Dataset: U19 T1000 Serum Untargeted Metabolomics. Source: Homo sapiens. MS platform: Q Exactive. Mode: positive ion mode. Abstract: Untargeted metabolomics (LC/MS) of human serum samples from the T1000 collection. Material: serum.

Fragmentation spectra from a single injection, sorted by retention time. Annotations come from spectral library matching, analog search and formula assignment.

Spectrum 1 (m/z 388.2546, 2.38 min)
87.0442 4
89.0599 100 C4H9O2+ (piece *CCOCCO)
90.0632 4
133.0863 63 C6H13O3+ (piece *CCOCCOCCO)
134.0896 3
177.1125 18 C8H17O4+ (piece *CCOCCOCCOCCO)
283.1749 2
327.2018 2
371.2279 17 C16H35O9+ (NH3 lost)
372.2315 3
Annotation: Octaethylene glycol, OCCOCCOCCOCCOCCOCCOCCOCCO; C16H34O9, [M+NH4]+. No standard was run. Class: Organooxygen compounds. Confidence 0.90.
Ranked candidates for C16H34O9 [M+NH4]+: Octaethylene glycol, OCCOCCOCCOCCOCCOCCOCCOCCO 0.90; not listed 0.10

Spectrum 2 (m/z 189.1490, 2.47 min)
50.9336 5
57.0584 5
67.0546 6 C5H7+ (C5H14O3 lost)
69.0703 9 C5H9+ (C5H12O3 lost)
71.0495 100 C4H7O+ (C6H14O2 lost)
72.0812 13
81.0702 6 C6H9+ (C4H12O3 lost)
85.0650 19 C5H9O+ (C5H12O2 lost)
88.9526 8
89.9686 5
93.0701 11 C7H9+ (C3H12O3 lost)
94.0129 6
105.9633 8
107.0857 14 C8H11+ (C2H10O3 lost)
109.1015 7 C8H13+ (C2H8O3 lost)
111.0807 18 C7H11O+ (C3H10O2 lost)
116.0383 7
121.9671 5
135.1171 12 C10H15+ (3 H2O lost)
138.8610 6
153.1276 9 C10H17O+ (2 H2O lost)
167.9773 6
171.1384 34 C10H19O2+ (H2O lost)
180.9716 6
Annotation: C10H21O3+; most likely C10H20O3 as [M+H]+. No structure assigned. Confidence 0.94.
Ranked candidates for C10H20O3 [M+H]+: 10-Hydroxydecanoic acid, O=C(O)CCCCCCCCCO 0.06; 2,6-Dimethyl-7-octene-2,3,6-triol, C=CC(C)(O)CCC(O)C(C)(C)O 0.04; not listed 0.90

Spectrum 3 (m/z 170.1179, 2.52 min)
55.0548 8 C4H7+ (C5H9NO2 lost)
67.0547 11 C5H7+ (C4H9NO2 lost)
69.0340 2
69.0704 4
71.0495 8 C4H7O+ (C5H9NO lost)
72.0449 2
72.0811 8 C4H10N+ (C5H6O2 lost)
79.0545 8 C6H7+ (C3H9NO2 lost)
81.0702 4 C6H9+ (C3H7NO2 lost)
83.0857 13 C6H11+ (C3H5NO2 lost)
85.0652 2
86.0604 4
86.0965 5 C5H12N+ (C4H4O2 lost)
88.9527 13
89.0713 4
93.0701 5 C7H9+ (C2H7NO2 lost)
97.1013 19 C7H13+ (C2H3NO2 lost)
100.1122 100 C6H14N+ (C3H2O2 lost)
107.0857 17 C8H11+ (CH5NO2 lost)
107.9508 3
109.0651 3
109.1015 10 C8H13+ (CH3NO2 lost)
111.0807 8 C7H11O+ (C2H5NO lost)
113.1076 6
124.1124 13 C8H14N+ (CH2O2 lost)
125.0965 23 C8H13O+ (CH3NO lost)
125.1077 6
130.9669 6
135.0808 6 C9H11O+ (H2O + NH3 lost)
142.1232 5 C8H16NO+ (CO lost)
142.1469 26
148.0278 2
148.9772 7
152.1075 3
153.0916 4
170.1178 12 precursor
Annotation: C9H16NO2+; most likely C9H15NO2 as [M+H]+. No structure assigned. Confidence 0.81.

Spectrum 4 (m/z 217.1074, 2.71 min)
55.0547 8 C4H7+ (C6H10O5 lost)
80.9481 10
82.9451 2
83.0493 18 C5H7O+ (C5H10O4 lost)
83.0857 3
85.0649 3
89.0598 16 C4H9O2+ (C6H8O3 lost)
90.9767 3
101.0599 15 C5H9O2+ (C5H8O3 lost)
111.0443 70 C6H7O2+ (C4H10O3 lost)
112.0476 4
127.0758 4
129.0550 17 C6H9O3+ (C4H8O2 lost)
147.0655 2
155.0705 100 C8H11O3+ (C2H6O2 lost)
156.0738 9
173.0812 96 C8H13O4+ (C2H4O lost)
174.0845 9
199.0970 12 C10H15O4+ (H2O lost)
217.1073 66 precursor
Annotation: Ion formula C10H17O5+; adduct and structure open. Confidence 0.99.

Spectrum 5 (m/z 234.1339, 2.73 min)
83.0494 2
84.9600 3
89.0599 6 C4H9O2+ (C6H11NO3 lost)
101.0599 3
111.0443 23 C6H7O2+ (C4H13NO3 lost)
112.0479 2
114.9776 2
129.0550 8 C6H9O3+ (C4H11NO2 lost)
155.0706 34 C8H11O3+ (C2H9NO2 lost)
156.0740 5
173.0812 45 C8H13O4+ (C2H7NO lost)
174.0848 3
199.0972 8 C10H15O4+ (H2O + NH3 lost)
210.9508 4
217.1074 100 C10H17O5+ (NH3 lost)
218.1109 12
Annotation: Ion formula C10H20NO5+; adduct and structure open. Confidence 1.00.

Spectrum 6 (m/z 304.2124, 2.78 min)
60.0813 14 C3H10N+
68.0104 4
73.0710 5
85.0286 100 C4H5O2+
86.0319 9
87.1152 5
90.9767 56
97.1014 8 C7H13+
97.8993 5
103.0392 6 C4H7O3+
125.0966 5 C8H13O+ (C7H17NO4 lost)
144.1028 6 C7H14NO2+ (C8H16O3 lost)
145.0499 12 C6H9O4+ (C9H21NO lost)
167.1124 5
304.2121 58 precursor
Annotation: Level 3: CAR 8:0;O | C15H29NO5 | [M+H]+. The places of the oxygens and of any double bond are not determined.

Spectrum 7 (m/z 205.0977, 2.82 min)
56.0500 100 C3H6N+ (C8H7NO2 lost)
57.0533 3
90.9767 5
118.0652 3
130.0655 3
146.0604 10 C9H8NO+ (C2H5NO lost)
160.0758 4 C10H10NO+ (CH3NO lost)
205.0976 68 precursor
Annotation: Ion formula C11H13N2O2+; adduct and structure open. Confidence 1.00.

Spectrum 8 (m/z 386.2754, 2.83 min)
59.0497 38 C3H7O+
89.0598 100 C4H9O2+
90.0630 7
91.8913 14
103.0755 18 C5H11O2+
133.0863 47 C6H13O3+
147.1019 22 C7H15O3+
192.9408 7
205.1445 8 C10H21O4+ (C7H19NO4 lost)
250.0457 7
325.3730 6
369.2477 8
Annotation: C17H40NO8+; most likely C17H36O8 as [M+NH4]+. No structure assigned. Class: Organooxygen compounds. Confidence 0.97.

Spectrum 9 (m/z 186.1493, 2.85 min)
55.0548 8 C4H7+ (C6H13NO2 lost)
55.9349 17
70.0655 15
71.0496 11 C4H7O+ (C6H13NO lost)
72.0811 40
73.0400 12
81.0701 43 C6H9+ (C4H11NO2 lost)
83.0857 27 C6H11+ (C4H9NO2 lost)
84.9599 25
93.0700 12 C7H9+ (C3H11NO2 lost)
98.0966 24
100.1122 9
101.0711 13
105.9348 13
109.0651 12 C7H9O+ (C3H11NO lost)
111.0807 11 C7H11O+ (C3H9NO lost)
115.1232 22
116.1071 9
116.9517 8
117.9597 10
118.9676 11
119.9753 24
123.0805 10 C8H11O+ (C2H9NO lost)
123.1171 100 C9H15+ (CH5NO2 lost)
124.1205 10
125.0964 9 C8H13O+ (C2H7NO lost)
127.0758 8 C7H11O2+ (C3H9N lost)
128.9511 13
133.1015 36 C10H13+ (2 H2O + NH3 lost)
134.9627 11
141.1391 11
151.1120 13 C10H15O+ (H2O + NH3 lost)
163.0026 9
163.9404 18
169.1224 9 C10H17O2+ (NH3 lost)
169.1701 9
Annotation: Ion formula C10H20NO2+; adduct and structure open. Confidence 1.00.

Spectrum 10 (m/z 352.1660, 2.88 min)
80.9481 6
90.9767 9
91.8925 10
120.0811 100 C8H10N+ phenylalanine immonium
121.0845 7
130.0655 2 C9H8N+ indolylmethyl (quinolinium)
146.0603 5 C9H8NO+
159.0922 2 C10H11N2+ tryptophan immonium
174.8076 2
175.0868 7 C10H11N2O+ (C10H11NO2 lost)
179.9781 2
188.0711 66 C11H10NO2+ (piece *C(Cc1c[nH]c2ccccc12)C(=O)O)
189.0746 7
193.1387 3
205.0975 31 C11H13N2O2+ (piece *NC(Cc1c[nH]c2ccccc12)C(=O)O)
206.1009 4
299.3617 2
313.1584 2
352.1665 7 precursor
Annotation: H-phe-trp-oh, C20H21N3O3, [M+H]+, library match (level 2). SMILES c1cccc2[nH]cc(CC(NC(=O)C(N)Cc3ccccc3)C(=O)O)c12. (Organic acids and derivatives > Carboxylic acids and derivatives)

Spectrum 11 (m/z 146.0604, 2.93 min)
58.0657 7
72.0811 2
88.9527 3
91.0541 2
100.1122 34
101.1156 4
105.9538 2
118.0654 100 C8H8N+ (CO lost)
119.0687 8
123.9647 10
146.0604 47 precursor
Annotation: Ion formula C9H8NO+; adduct and structure open. Class: Indoles and derivatives. Confidence 1.00.

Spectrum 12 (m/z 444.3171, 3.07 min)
50.0687 6
59.0497 66 C3H7O+
73.0583 6
78.9460 7
87.0443 11 C4H7O2+
89.0599 100 C4H9O2+
103.0755 41 C5H11O2+
107.0635 7
133.0862 30 C6H13O3+
147.1018 34 C7H15O3+
Annotation: C20H46NO9+; most likely C20H42O9 as [M+NH4]+. No structure assigned. Confidence 0.98.

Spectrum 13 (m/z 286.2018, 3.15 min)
60.0813 13 C3H10N+
82.9452 2
85.0286 100 C4H5O2+
86.0319 4
91.8915 9
97.1013 4
227.1283 8 C12H19O4+ (C3H9N lost)
286.2017 38 precursor
Annotation: acylcarnitine; CAR 8:1; C15H27NO4; [M+H]+.

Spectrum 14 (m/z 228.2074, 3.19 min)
57.0704 5 C4H9+ (C8H17N3O lost)
72.0811 100 C4H10N+ (C8H16N2O lost)
73.0845 4
90.9767 3
149.0600 8
156.1385 53 C9H18NO+ (C3H8N2 lost)
157.1419 6
183.1496 62 C10H19N2O+ (C2H7N lost)
184.1532 7
Annotation: Ion formula C12H26N3O+; adduct and structure open. Confidence 0.92.

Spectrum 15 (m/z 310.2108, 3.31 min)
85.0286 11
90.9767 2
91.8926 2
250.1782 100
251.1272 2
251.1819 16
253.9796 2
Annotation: No annotation.

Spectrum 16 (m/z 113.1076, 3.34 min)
53.0391 2
55.0548 3
56.0500 3
58.0657 13 C3H8N+ (C3H5N lost)
62.0242 7
68.0499 6 C4H6N+ (C2H7N lost)
69.0098 2
69.0451 12 C3H5N2+ (C3H8 lost)
69.0702 4
70.0655 81 C4H8N+ (C2H5N lost)
71.0295 66
71.0689 5
72.0812 36 C4H10N+ (C2H3N lost)
72.9375 21
78.0811 2
79.0545 6
80.0346 7
81.0575 4
85.0762 33 C4H9N2+ (C2H4 lost)
86.0603 4
90.9478 6
91.8923 2
94.0652 2
95.0495 2
96.0809 100 C6H10N+ (NH3 lost)
97.0649 3
97.0843 5
100.0245 3
113.1076 50 precursor
Annotation: Ion formula C6H13N2+; adduct and structure open. Confidence 1.00.

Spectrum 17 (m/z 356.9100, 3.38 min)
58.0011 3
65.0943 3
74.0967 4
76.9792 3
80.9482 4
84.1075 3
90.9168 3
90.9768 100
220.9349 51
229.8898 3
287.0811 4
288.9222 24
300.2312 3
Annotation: No confident match or formula.

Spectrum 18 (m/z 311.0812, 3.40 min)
68.0499 2
92.0496 18 C6H6N+
108.0446 35 C6H6NO+
109.0480 2
110.0603 2 C6H8NO+
127.0506 2 C5H7N2O2+ (C7H8N2O2S lost)
154.0613 3 C6H8N3O2+ (C6H7NO2S lost)
155.0692 5
156.0117 63 C6H6NO2S+ (C6H9N3O2 lost)
156.0770 73 C6H10N3O2+ (C6H5NO2S lost)
157.0151 5
157.0802 5
158.0074 2
173.0587 2
218.0233 12 C6H8N3O4S+ (C6H7N lost)
230.0803 2
245.1036 18 C12H13N4O2+ (H2O2S lost)
246.1075 2
311.0812 100 precursor
Annotation: [M+H]+, C12H14N4O4S, c1(OC)cc(NS(=O)(=O)c2ccc(N)cc2)nc(OC)n1, Sulfadimethoxine [level 2] The isomer Sulfadoxine (COc1ncnc(NS(=O)(=O)c2ccc(N)cc2)c1OC) fits about as well. (Benzenoids / Benzene and substituted derivatives)
